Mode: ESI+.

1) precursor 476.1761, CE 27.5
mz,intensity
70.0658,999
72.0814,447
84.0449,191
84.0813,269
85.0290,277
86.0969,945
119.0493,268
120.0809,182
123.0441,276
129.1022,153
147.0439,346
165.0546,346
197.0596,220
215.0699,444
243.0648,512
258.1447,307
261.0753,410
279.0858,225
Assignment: Ion formula probably C20H30NO12+.
Peak assignments: m/z 279.0858 C14H15O6+ | m/z 261.0753 C14H13O5+ | m/z 243.0648 C14H11O4+ | m/z 215.0699 C13H11O3+ | m/z 197.0596 C13H9O2+ | m/z 165.0546 C9H9O3+ | m/z 147.0439 C9H7O2+ | m/z 123.0441 C7H7O2+ | m/z 119.0493 C8H7O+ | m/z 85.0290 C4H5O2+

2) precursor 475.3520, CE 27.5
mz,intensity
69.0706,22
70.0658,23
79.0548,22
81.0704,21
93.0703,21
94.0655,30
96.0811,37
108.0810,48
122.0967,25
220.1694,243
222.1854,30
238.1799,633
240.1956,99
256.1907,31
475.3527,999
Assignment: Ion formula C28H47N2O4+; adduct and structure open.
Peak assignments: m/z 475.3527 precursor | m/z 256.1907 C14H26NO3+ | m/z 240.1956 C14H26NO2+ | m/z 238.1799 C14H24NO2+ | m/z 222.1854 C14H24NO+ | m/z 220.1694 C14H22NO+ | m/z 108.0810 C7H10N+ | m/z 96.0811 C6H10N+ | m/z 94.0655 C6H8N+

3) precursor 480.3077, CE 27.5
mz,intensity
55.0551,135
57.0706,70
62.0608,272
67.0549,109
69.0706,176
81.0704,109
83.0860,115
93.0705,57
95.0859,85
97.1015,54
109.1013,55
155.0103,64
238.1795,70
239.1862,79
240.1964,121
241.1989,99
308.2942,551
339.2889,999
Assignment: LPE 18:1, C23H46NO7P, [M+H]+; lysophosphatidylethanolamine by its class-specific fragments. Double-bond position and branching are not determined.
Peak assignments: m/z 339.2889 C21H39O3+ | m/z 308.2942 C20H38NO+ | m/z 240.1964 C14H26NO2+ | m/z 238.1795 C14H24NO2+ | m/z 155.0103 C3H8O5P+ | m/z 109.1013 C8H13+ | m/z 97.1015 C7H13+ | m/z 95.0859 C7H11+ | m/z 93.0705 C7H9+ | m/z 83.0860 C6H11+ | m/z 81.0704 C6H9+ | m/z 69.0706 C5H9+ | m/z 67.0549 C5H7+ | m/z 62.0608 C2H8NO+ | m/z 57.0706 C4H9+ | m/z 55.0551 C4H7+

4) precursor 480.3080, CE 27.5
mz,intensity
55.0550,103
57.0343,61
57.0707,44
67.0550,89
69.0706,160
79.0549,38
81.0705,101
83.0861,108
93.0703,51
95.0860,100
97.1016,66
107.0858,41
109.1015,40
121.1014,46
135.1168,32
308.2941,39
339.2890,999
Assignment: [M+H]+ of LPE 18:1, C23H46NO7P (rule-based lipid annotation).
Peak assignments: m/z 339.2890 C21H39O3+ | m/z 121.1014 C9H13+ | m/z 109.1015 C8H13+ | m/z 107.0858 C8H11+ | m/z 97.1016 C7H13+ | m/z 95.0860 C7H11+ | m/z 93.0703 C7H9+ | m/z 83.0861 C6H11+ | m/z 81.0705 C6H9+ | m/z 69.0706 C5H9+ | m/z 67.0550 C5H7+ | m/z 57.0707 C4H9+ | m/z 57.0343 C3H5O+ | m/z 55.0550 C4H7+

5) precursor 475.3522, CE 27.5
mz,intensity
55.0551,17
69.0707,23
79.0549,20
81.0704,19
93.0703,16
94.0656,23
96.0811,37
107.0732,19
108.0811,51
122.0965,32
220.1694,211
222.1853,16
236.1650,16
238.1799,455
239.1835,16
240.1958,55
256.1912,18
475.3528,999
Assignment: Ion formula C28H47N2O4+; adduct and structure open.
Peak assignments: m/z 475.3528 precursor | m/z 240.1958 C14H26NO2+ | m/z 238.1799 C14H24NO2+ | m/z 220.1694 C14H22NO+ | m/z 122.0965 C8H12N+ | m/z 108.0811 C7H10N+ | m/z 96.0811 C6H10N+ | m/z 94.0656 C6H8N+ | m/z 81.0704 C6H9+ | m/z 79.0549 C6H7+ | m/z 69.0707 C5H9+

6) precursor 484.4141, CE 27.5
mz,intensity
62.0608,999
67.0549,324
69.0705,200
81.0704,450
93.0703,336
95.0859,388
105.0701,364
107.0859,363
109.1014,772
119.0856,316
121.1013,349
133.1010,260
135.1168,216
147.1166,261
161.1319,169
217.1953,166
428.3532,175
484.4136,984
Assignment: Ion formula probably C32H54NO2+.
Peak assignments: m/z 484.4136 precursor | m/z 428.3532 C28H46NO2+ (loss of C4H8) | m/z 217.1953 C16H25+ | m/z 161.1319 C12H17+ | m/z 147.1166 C11H15+ | m/z 135.1168 C10H15+ | m/z 133.1010 C10H13+ | m/z 121.1013 C9H13+ | m/z 119.0856 C9H11+ | m/z 109.1014 C8H13+ | m/z 107.0859 C8H11+ | m/z 105.0701 C8H9+ | m/z 95.0859 C7H11+ | m/z 93.0703 C7H9+ | m/z 81.0704 C6H9+ | m/z 69.0705 C5H9+ | m/z 67.0549 C5H7+ | m/z 62.0608 C2H8NO+

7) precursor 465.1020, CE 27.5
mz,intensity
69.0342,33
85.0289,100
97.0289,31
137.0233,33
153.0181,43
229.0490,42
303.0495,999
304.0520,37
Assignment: C21H20O12, seen as [M+H]+. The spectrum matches Hyperoside, O=c1c(OC2OC(CO)C(O)C(O)C2O)c(-c2ccc(O)c(O)c2)oc2cc(O)cc(O)c12 (MSI level 2). The spectrum does not separate it from Isoquercitroside (O=c1c(OC2OC(C(O)CO)C(O)C2O)c(-c2ccc(O)c(O)c2)oc2cc(O)cc(O)c12).
Peak assignments: m/z 303.0495 C15H11O7+ | m/z 229.0490 C13H9O4+ | m/z 153.0181 C7H5O4+ | m/z 137.0233 C7H5O3+ | m/z 97.0289 C5H5O2+ | m/z 85.0289 C4H5O2+ | m/z 69.0342 C4H5O+

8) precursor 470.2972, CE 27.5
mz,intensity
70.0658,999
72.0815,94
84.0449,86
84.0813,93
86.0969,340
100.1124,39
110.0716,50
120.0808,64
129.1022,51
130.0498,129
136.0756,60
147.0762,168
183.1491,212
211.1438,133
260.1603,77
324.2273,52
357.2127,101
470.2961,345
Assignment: Likely formula C22H39N5O6 ([M+H]+, ion C22H40N5O6+).
Peak assignments: m/z 470.2961 precursor | m/z 357.2127 C16H29N4O5+ | m/z 324.2273 C17H30N3O3+ | m/z 260.1603 C11H22N3O4+ | m/z 211.1438 C11H19N2O2+ | m/z 183.1491 C10H19N2O+ | m/z 147.0762 C5H11N2O3+ | m/z 136.0756 C8H10NO+ | m/z 130.0498 C5H8NO3+ | m/z 129.1022 C6H13N2O+ | m/z 120.0808 C8H10N+ | m/z 110.0716 C5H8N3+ | m/z 86.0969 C5H12N+ | m/z 84.0813 C5H10N+ | m/z 84.0449 C4H6NO+ | m/z 72.0815 C4H10N+ | m/z 70.0658 C4H8N+

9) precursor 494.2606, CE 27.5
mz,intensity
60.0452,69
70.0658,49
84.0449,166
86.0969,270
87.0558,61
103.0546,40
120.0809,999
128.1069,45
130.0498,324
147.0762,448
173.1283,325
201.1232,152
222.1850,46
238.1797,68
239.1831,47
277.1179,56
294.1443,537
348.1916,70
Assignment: Likely formula C23H35N5O7 ([M+H]+, ion C23H36N5O7+). Likely class: Polypeptides.
Peak assignments: m/z 348.1916 C18H26N3O4+ | m/z 294.1443 C14H20N3O4+ | m/z 277.1179 C14H17N2O4+ | m/z 238.1797 C14H24NO2+ | m/z 222.1850 C14H24NO+ | m/z 201.1232 C9H17N2O3+ | m/z 173.1283 C8H17N2O2+ | m/z 147.0762 C5H11N2O3+ | m/z 130.0498 C5H8NO3+ | m/z 128.1069 C7H14NO+ | m/z 120.0809 C8H10N+ | m/z 103.0546 C8H7+ | m/z 87.0558 C3H7N2O+ | m/z 86.0969 C5H12N+ | m/z 84.0449 C4H6NO+ | m/z 70.0658 C4H8N+ | m/z 60.0452 C2H6NO+
Chance of each structure for C23H35N5O7 [M+H]+: CCC(C)C(NC(=O)C(N)CO)C(=O)NC(Cc1ccccc1)C(=O)NC(CCC(N)=O)C(=O)O (in silico) (8%) | CC(C)CC(NC(=O)C(N)CO)C(=O)NC(Cc1ccccc1)C(=O)NC(CCC(N)=O)C(=O)O (in silico) (5%) | other (87%)

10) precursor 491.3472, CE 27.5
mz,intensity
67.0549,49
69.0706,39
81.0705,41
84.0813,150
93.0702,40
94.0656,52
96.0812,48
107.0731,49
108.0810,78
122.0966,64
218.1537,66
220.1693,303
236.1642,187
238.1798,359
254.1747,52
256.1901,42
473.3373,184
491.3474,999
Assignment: Ion formula C28H47N2O5+; adduct and structure open.
Peak assignments: m/z 491.3474 precursor | m/z 473.3373 C28H45N2O4+ (loss of H2O) | m/z 256.1901 C14H26NO3+ | m/z 254.1747 C14H24NO3+ | m/z 238.1798 C14H24NO2+ | m/z 236.1642 C14H22NO2+ | m/z 220.1693 C14H22NO+ | m/z 218.1537 C14H20NO+ | m/z 122.0966 C8H12N+ | m/z 108.0810 C7H10N+ | m/z 107.0731 C7H9N+• | m/z 96.0812 C6H10N+ | m/z 94.0656 C6H8N+ | m/z 93.0702 C7H9+ | m/z 84.0813 C5H10N+ | m/z 81.0705 C6H9+ | m/z 69.0706 C5H9+ | m/z 67.0549 C5H7+

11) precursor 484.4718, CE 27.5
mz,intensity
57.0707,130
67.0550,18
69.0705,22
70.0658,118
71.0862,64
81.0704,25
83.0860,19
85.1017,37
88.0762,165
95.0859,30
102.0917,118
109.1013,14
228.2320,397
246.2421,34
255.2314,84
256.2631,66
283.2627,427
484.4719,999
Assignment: Ion formula probably C30H62NO3+.
Peak assignments: m/z 484.4719 precursor | m/z 283.2627 C18H35O2+ | m/z 256.2631 C16H34NO+ | m/z 255.2314 C16H31O2+ | m/z 246.2421 C14H32NO2+ | m/z 228.2320 C14H30NO+ | m/z 102.0917 C5H12NO+ | m/z 95.0859 C7H11+ | m/z 88.0762 C4H10NO+ | m/z 85.1017 C6H13+ | m/z 83.0860 C6H11+ | m/z 81.0704 C6H9+ | m/z 71.0862 C5H11+ | m/z 70.0658 C4H8N+ | m/z 69.0705 C5H9+ | m/z 67.0550 C5H7+ | m/z 57.0707 C4H9+

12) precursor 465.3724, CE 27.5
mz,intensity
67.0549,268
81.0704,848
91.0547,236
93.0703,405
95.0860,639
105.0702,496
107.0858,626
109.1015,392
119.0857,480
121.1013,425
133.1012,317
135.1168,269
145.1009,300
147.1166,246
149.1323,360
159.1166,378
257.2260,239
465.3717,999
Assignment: Ion formula C32H49O2+; adduct and structure open.
Peak assignments: m/z 465.3717 precursor | m/z 257.2260 C19H29+ | m/z 159.1166 C12H15+ | m/z 149.1323 C11H17+ | m/z 147.1166 C11H15+ | m/z 145.1009 C11H13+ | m/z 135.1168 C10H15+ | m/z 133.1012 C10H13+ | m/z 121.1013 C9H13+ | m/z 119.0857 C9H11+ | m/z 109.1015 C8H13+ | m/z 107.0858 C8H11+ | m/z 105.0702 C8H9+ | m/z 95.0860 C7H11+ | m/z 93.0703 C7H9+ | m/z 91.0547 C7H7+ | m/z 81.0704 C6H9+ | m/z 67.0549 C5H7+

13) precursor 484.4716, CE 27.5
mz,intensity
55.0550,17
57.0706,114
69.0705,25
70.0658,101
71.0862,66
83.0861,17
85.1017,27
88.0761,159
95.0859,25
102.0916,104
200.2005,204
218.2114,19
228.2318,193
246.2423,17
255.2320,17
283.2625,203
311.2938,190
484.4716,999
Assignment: Ion formula C30H62NO3+; adduct and structure open.
Peak assignments: m/z 484.4716 precursor | m/z 311.2938 C20H39O2+ | m/z 283.2625 C18H35O2+ | m/z 255.2320 C16H31O2+ | m/z 246.2423 C14H32NO2+ | m/z 228.2318 C14H30NO+ | m/z 218.2114 C12H28NO2+ | m/z 200.2005 C12H26NO+ | m/z 95.0859 C7H11+ | m/z 85.1017 C6H13+ | m/z 83.0861 C6H11+ | m/z 71.0862 C5H11+ | m/z 69.0705 C5H9+ | m/z 57.0706 C4H9+ | m/z 55.0550 C4H7+

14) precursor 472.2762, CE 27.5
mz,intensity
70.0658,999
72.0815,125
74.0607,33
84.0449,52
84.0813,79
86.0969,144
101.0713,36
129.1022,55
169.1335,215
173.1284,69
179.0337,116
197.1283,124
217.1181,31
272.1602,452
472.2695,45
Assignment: Likely formula C21H37N5O7 ([M+H]+, ion C21H38N5O7+).
Peak assignments: m/z 272.1602 C12H22N3O4+ | m/z 197.1283 C10H17N2O2+ | m/z 179.0337 C9H7O4+ | m/z 173.1284 C8H17N2O2+ | m/z 169.1335 C9H17N2O+ | m/z 129.1022 C6H13N2O+ | m/z 86.0969 C5H12N+ | m/z 84.0813 C5H10N+ | m/z 84.0449 C4H6NO+ | m/z 72.0815 C4H10N+ | m/z 70.0658 C4H8N+

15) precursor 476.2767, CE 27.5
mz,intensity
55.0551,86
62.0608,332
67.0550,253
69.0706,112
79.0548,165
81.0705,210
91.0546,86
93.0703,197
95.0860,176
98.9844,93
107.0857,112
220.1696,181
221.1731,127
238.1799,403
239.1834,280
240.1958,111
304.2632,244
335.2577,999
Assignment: [M+H]+ of LPE 18:3, C23H42NO7P (rule-based lipid annotation). Double-bond position and branching are not determined.
Peak assignments: m/z 335.2577 C21H35O3+ | m/z 304.2632 C20H34NO+ | m/z 240.1958 C14H26NO2+ | m/z 238.1799 C14H24NO2+ | m/z 220.1696 C14H22NO+ | m/z 107.0857 C8H11+ | m/z 98.9844 H4O4P+ | m/z 95.0860 C7H11+ | m/z 93.0703 C7H9+ | m/z 91.0546 C7H7+ | m/z 81.0705 C6H9+ | m/z 79.0548 C6H7+ | m/z 69.0706 C5H9+ | m/z 67.0550 C5H7+ | m/z 62.0608 C2H8NO+ | m/z 55.0551 C4H7+

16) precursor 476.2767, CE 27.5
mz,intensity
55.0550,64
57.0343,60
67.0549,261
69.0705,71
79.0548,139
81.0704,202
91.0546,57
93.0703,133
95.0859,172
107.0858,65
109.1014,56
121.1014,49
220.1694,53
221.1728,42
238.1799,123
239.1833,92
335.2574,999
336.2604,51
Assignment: Level 3: LPE 18:3 | C23H42NO7P | [M+H]+. Double-bond position and branching are not determined.
Peak assignments: m/z 335.2574 C21H35O3+ | m/z 238.1799 C14H24NO2+ | m/z 220.1694 C14H22NO+ | m/z 121.1014 C9H13+ | m/z 109.1014 C8H13+ | m/z 107.0858 C8H11+ | m/z 95.0859 C7H11+ | m/z 93.0703 C7H9+ | m/z 91.0546 C7H7+ | m/z 81.0704 C6H9+ | m/z 79.0548 C6H7+ | m/z 69.0705 C5H9+ | m/z 67.0549 C5H7+ | m/z 57.0343 C3H5O+ | m/z 55.0550 C4H7+

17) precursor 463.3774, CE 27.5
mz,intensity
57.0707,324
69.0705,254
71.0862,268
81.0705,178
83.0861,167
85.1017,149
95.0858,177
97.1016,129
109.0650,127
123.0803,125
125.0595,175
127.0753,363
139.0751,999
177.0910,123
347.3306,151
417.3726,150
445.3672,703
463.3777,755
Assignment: Ion formula C29H51O4+; adduct and structure open.
Peak assignments: m/z 463.3777 precursor | m/z 445.3672 C29H49O3+ (loss of H2O) | m/z 417.3726 C28H49O2+ (loss of CH2O2) | m/z 347.3306 C24H43O+ | m/z 177.0910 C11H13O2+ | m/z 139.0751 C8H11O2+ | m/z 127.0753 C7H11O2+ | m/z 125.0595 C7H9O2+ | m/z 123.0803 C8H11O+ | m/z 109.0650 C7H9O+ | m/z 97.1016 C7H13+ | m/z 95.0858 C7H11+ | m/z 85.1017 C6H13+ | m/z 83.0861 C6H11+ | m/z 81.0705 C6H9+ | m/z 71.0862 C5H11+ | m/z 69.0705 C5H9+ | m/z 57.0707 C4H9+

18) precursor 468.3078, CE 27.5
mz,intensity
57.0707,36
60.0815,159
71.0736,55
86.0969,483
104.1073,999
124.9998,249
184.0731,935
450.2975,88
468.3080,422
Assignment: LPC 14:0, C22H46NO7P, [M+H]+; lysophosphatidylcholine by its class-specific fragments. Branching and the place of the chain on the backbone are not determined.
Peak assignments: m/z 468.3080 precursor | m/z 450.2975 C22H45NO6P+ (loss of H2O) | m/z 184.0731 C5H15NO4P+ | m/z 124.9998 C2H6O4P+ | m/z 104.1073 C5H14NO+ | m/z 86.0969 C5H12N+ | m/z 60.0815 C3H10N+

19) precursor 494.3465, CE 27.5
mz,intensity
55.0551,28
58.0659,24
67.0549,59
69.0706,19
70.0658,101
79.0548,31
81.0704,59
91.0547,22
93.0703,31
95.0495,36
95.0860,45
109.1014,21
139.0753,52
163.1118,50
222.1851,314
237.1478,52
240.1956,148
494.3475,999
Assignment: Ion formula probably C28H48NO6+.
Peak assignments: m/z 494.3475 precursor | m/z 240.1956 C14H26NO2+ | m/z 237.1478 C14H21O3+ | m/z 222.1851 C14H24NO+ | m/z 163.1118 C11H15O+ | m/z 139.0753 C8H11O2+ | m/z 109.1014 C8H13+ | m/z 95.0860 C7H11+ | m/z 95.0495 C6H7O+ | m/z 93.0703 C7H9+ | m/z 91.0547 C7H7+ | m/z 81.0704 C6H9+ | m/z 79.0548 C6H7+ | m/z 70.0658 C4H8N+ | m/z 69.0706 C5H9+ | m/z 67.0549 C5H7+ | m/z 58.0659 C3H8N+ | m/z 55.0551 C4H7+

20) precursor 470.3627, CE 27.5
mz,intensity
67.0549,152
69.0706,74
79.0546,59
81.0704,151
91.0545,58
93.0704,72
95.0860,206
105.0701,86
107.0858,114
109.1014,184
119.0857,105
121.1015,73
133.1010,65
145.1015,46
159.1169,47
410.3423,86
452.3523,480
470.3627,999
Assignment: Ion formula C30H48NO3+; adduct and structure open.
Peak assignments: m/z 470.3627 precursor | m/z 452.3523 C30H46NO2+ (loss of H2O) | m/z 410.3423 C28H44NO+ (loss of C2H4O2) | m/z 159.1169 C12H15+ | m/z 145.1015 C11H13+ | m/z 133.1010 C10H13+ | m/z 121.1015 C9H13+ | m/z 119.0857 C9H11+ | m/z 109.1014 C8H13+ | m/z 107.0858 C8H11+ | m/z 105.0701 C8H9+ | m/z 95.0860 C7H11+ | m/z 93.0704 C7H9+ | m/z 91.0545 C7H7+ | m/z 81.0704 C6H9+ | m/z 79.0546 C6H7+ | m/z 69.0706 C5H9+ | m/z 67.0549 C5H7+

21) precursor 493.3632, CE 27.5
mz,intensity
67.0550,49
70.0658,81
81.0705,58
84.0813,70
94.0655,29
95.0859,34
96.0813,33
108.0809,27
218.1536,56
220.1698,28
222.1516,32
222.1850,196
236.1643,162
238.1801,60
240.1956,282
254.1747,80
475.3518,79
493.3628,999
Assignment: Likely formula C28H48N2O5 ([M+H]+, ion C28H49N2O5+).
Peak assignments: m/z 493.3628 precursor | m/z 475.3518 C28H47N2O4+ (loss of H2O) | m/z 254.1747 C14H24NO3+ | m/z 240.1956 C14H26NO2+ | m/z 238.1801 C14H24NO2+ | m/z 236.1643 C14H22NO2+ | m/z 222.1850 C14H24NO+ | m/z 220.1698 C14H22NO+ | m/z 218.1536 C14H20NO+ | m/z 108.0809 C7H10N+ | m/z 96.0813 C6H10N+ | m/z 95.0859 C7H11+ | m/z 94.0655 C6H8N+ | m/z 84.0813 C5H10N+ | m/z 81.0705 C6H9+ | m/z 70.0658 C4H8N+ | m/z 67.0550 C5H7+

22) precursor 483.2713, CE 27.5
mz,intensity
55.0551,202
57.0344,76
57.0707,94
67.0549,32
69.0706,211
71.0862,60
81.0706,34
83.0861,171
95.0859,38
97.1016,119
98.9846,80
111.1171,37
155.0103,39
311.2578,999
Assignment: Likely formula C22H43O9P ([M+H]+, ion C22H44O9P+).
Peak assignments: m/z 311.2578 C19H35O3+ | m/z 98.9846 H4O4P+ | m/z 97.1016 C7H13+ | m/z 83.0861 C6H11+ | m/z 71.0862 C5H11+ | m/z 69.0706 C5H9+ | m/z 57.0707 C4H9+ | m/z 57.0344 C3H5O+ | m/z 55.0551 C4H7+

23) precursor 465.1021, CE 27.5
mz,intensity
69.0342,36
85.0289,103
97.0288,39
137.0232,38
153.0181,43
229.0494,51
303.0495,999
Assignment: Level 2: Hyperoside | C21H20O12 | [M+H]+ | O=c1c(OC2OC(CO)C(O)C(O)C2O)c(-c2ccc(O)c(O)c2)oc2cc(O)cc(O)c12 Alternative with the same formula: Isoquercitroside (O=c1c(OC2OC(C(O)CO)C(O)C2O)c(-c2ccc(O)c(O)c2)oc2cc(O)cc(O)c12).
Peak assignments: m/z 303.0495 C15H11O7+ | m/z 229.0494 C13H9O4+ | m/z 153.0181 C7H5O4+ | m/z 137.0232 C7H5O3+ | m/z 97.0288 C5H5O2+ | m/z 85.0289 C4H5O2+ | m/z 69.0342 C4H5O+

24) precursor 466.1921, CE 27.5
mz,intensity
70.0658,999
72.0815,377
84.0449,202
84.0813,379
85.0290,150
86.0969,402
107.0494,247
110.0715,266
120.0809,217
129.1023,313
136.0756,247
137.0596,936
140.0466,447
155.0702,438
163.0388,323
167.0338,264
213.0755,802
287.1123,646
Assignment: Formula only (level 4): ion C19H32NO12+; adduct uncertain.
Peak assignments: m/z 287.1123 C13H19O7+ | m/z 213.0755 C10H13O5+ | m/z 167.0338 C8H7O4+ | m/z 163.0388 C9H7O3+ | m/z 155.0702 C8H11O3+ | m/z 140.0466 C7H8O3+• | m/z 137.0596 C8H9O2+ | m/z 107.0494 C7H7O+ | m/z 85.0290 C4H5O2+

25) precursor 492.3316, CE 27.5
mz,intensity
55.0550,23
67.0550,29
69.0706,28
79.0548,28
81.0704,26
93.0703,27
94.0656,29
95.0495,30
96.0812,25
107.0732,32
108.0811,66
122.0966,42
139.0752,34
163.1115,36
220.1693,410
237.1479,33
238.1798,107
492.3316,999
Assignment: Ion formula probably C28H46NO6+.
Peak assignments: m/z 492.3316 precursor | m/z 238.1798 C14H24NO2+ | m/z 237.1479 C14H21O3+ | m/z 220.1693 C14H22NO+ | m/z 163.1115 C11H15O+ | m/z 139.0752 C8H11O2+ | m/z 122.0966 C8H12N+ | m/z 108.0811 C7H10N+ | m/z 96.0812 C6H10N+ | m/z 95.0495 C6H7O+ | m/z 94.0656 C6H8N+ | m/z 93.0703 C7H9+ | m/z 81.0704 C6H9+ | m/z 79.0548 C6H7+ | m/z 69.0706 C5H9+ | m/z 67.0550 C5H7+ | m/z 55.0550 C4H7+

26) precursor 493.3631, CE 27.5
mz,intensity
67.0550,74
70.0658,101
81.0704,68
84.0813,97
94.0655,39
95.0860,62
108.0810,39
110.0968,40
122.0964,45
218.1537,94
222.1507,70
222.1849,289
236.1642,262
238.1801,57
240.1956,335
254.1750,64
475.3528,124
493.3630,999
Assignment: Likely formula C28H48N2O5 ([M+H]+, ion C28H49N2O5+).
Peak assignments: m/z 493.3630 precursor | m/z 475.3528 C28H47N2O4+ (loss of H2O) | m/z 254.1750 C14H24NO3+ | m/z 240.1956 C14H26NO2+ | m/z 238.1801 C14H24NO2+ | m/z 236.1642 C14H22NO2+ | m/z 222.1849 C14H24NO+ | m/z 218.1537 C14H20NO+ | m/z 122.0964 C8H12N+ | m/z 110.0968 C7H12N+ | m/z 108.0810 C7H10N+ | m/z 95.0860 C7H11+ | m/z 94.0655 C6H8N+ | m/z 84.0813 C5H10N+ | m/z 81.0704 C6H9+ | m/z 70.0658 C4H8N+ | m/z 67.0550 C5H7+

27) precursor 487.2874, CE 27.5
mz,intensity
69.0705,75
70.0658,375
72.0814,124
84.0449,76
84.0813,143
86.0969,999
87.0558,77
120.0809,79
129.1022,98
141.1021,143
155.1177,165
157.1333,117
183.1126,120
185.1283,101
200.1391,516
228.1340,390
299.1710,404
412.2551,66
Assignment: Likely formula C21H38N6O7 ([M+H]+, ion C21H39N6O7+). Likely class: Carboxylic acids and derivatives.
Peak assignments: m/z 412.2551 C19H34N5O5+ (loss of C2H5NO2) | m/z 299.1710 C13H23N4O4+ | m/z 228.1340 C10H18N3O3+ | m/z 200.1391 C9H18N3O2+ | m/z 185.1283 C9H17N2O2+ | m/z 183.1126 C9H15N2O2+ | m/z 157.1333 C8H17N2O+ | m/z 155.1177 C8H15N2O+ | m/z 141.1021 C7H13N2O+ | m/z 129.1022 C6H13N2O+ | m/z 120.0809 C8H10N+ | m/z 87.0558 C3H7N2O+ | m/z 86.0969 C5H12N+ | m/z 84.0813 C5H10N+ | m/z 84.0449 C4H6NO+ | m/z 72.0814 C4H10N+ | m/z 70.0658 C4H8N+ | m/z 69.0705 C5H9+

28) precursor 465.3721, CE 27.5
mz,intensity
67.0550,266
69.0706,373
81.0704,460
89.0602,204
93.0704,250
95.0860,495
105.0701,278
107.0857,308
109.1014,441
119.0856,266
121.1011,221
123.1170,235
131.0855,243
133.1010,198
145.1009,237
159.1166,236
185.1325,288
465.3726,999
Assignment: Ion formula C32H49O2+; adduct and structure open.
Peak assignments: m/z 465.3726 precursor | m/z 185.1325 C14H17+ | m/z 159.1166 C12H15+ | m/z 145.1009 C11H13+ | m/z 133.1010 C10H13+ | m/z 131.0855 C10H11+ | m/z 123.1170 C9H15+ | m/z 121.1011 C9H13+ | m/z 119.0856 C9H11+ | m/z 109.1014 C8H13+ | m/z 107.0857 C8H11+ | m/z 105.0701 C8H9+ | m/z 95.0860 C7H11+ | m/z 93.0704 C7H9+ | m/z 81.0704 C6H9+ | m/z 69.0706 C5H9+ | m/z 67.0550 C5H7+

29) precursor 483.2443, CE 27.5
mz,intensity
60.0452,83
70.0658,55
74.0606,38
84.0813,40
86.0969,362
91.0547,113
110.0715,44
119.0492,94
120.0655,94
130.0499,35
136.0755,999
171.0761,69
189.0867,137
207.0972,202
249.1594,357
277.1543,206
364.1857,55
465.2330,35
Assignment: Likely formula C22H34N4O8 ([M+H]+, ion C22H35N4O8+).
Peak assignments: m/z 364.1857 C18H26N3O5+ | m/z 277.1543 C15H21N2O3+ | m/z 249.1594 C14H21N2O2+ | m/z 207.0972 C7H15N2O5+ | m/z 189.0867 C7H13N2O4+ | m/z 171.0761 C7H11N2O3+ | m/z 136.0755 C8H10NO+ | m/z 120.0655 C4H10NO3+ | m/z 119.0492 C8H7O+ | m/z 110.0715 C5H8N3+ | m/z 91.0547 C7H7+ | m/z 86.0969 C5H12N+ | m/z 84.0813 C5H10N+ | m/z 70.0658 C4H8N+ | m/z 60.0452 C2H6NO+

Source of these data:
Species named by the depositors: Carica papaya
MS platform: Q Exactive
Data set: Reference metabolome of Carica papaya, several tissues, redundant spectra removed
